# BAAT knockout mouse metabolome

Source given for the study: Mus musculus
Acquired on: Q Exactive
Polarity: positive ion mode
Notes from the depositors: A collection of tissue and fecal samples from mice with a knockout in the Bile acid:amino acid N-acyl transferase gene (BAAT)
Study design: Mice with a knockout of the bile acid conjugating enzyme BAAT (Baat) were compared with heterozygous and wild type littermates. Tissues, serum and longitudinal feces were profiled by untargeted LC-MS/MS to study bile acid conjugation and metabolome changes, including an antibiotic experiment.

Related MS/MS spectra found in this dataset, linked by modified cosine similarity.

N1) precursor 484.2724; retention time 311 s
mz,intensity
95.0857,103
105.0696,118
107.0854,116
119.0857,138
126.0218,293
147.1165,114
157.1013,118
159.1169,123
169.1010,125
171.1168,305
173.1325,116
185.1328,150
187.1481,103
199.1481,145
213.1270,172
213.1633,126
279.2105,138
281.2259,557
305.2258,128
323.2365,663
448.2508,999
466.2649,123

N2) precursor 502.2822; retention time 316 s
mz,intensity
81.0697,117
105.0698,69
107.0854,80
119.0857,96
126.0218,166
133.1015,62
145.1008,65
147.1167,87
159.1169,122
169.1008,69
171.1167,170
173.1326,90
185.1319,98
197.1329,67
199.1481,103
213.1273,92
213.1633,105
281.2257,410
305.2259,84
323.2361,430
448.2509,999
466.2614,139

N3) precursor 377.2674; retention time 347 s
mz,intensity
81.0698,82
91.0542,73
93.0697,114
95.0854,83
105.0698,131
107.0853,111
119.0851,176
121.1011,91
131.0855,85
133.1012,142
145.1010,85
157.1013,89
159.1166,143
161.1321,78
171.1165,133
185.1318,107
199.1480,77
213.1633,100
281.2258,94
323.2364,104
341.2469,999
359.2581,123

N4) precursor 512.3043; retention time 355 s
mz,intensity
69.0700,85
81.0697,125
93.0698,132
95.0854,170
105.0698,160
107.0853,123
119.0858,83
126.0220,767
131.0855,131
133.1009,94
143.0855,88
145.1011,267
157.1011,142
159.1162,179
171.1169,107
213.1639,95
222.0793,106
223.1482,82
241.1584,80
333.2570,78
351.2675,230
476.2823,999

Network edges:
N1 to N2: +18.0098, +H2O
N3 to N1: +107.0051, +C2H5NO2S
N1 to N4: +28.0319, +C2H4

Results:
N2: Level 3: C25H43NO7S | [M+H]+ | CC(CC(=O)NCCS(=O)(=O)O)C1CCC2C3C(O)CC4CC(O)CCC4(C)C3CC(O)C12C or isomer
N1: The ion is C25H42NO6S+. Likely class: Steroids and steroid derivatives.
N3: The ion is C23H37O4+. Likely class: Steroids and steroid derivatives. (p = 1.00)
N4: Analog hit: Taurodeoxycholic acid | CC(CCC(=O)NCCS(=O)(=O)O)C1CCC2C3CCC4CC(O)CCC4(C)C3CC(O)C12C | [M+H]+ | delta +12.0000 | +C. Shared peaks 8, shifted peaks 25. So [M+H]+ of C27H45NO6S. The link is tentative.
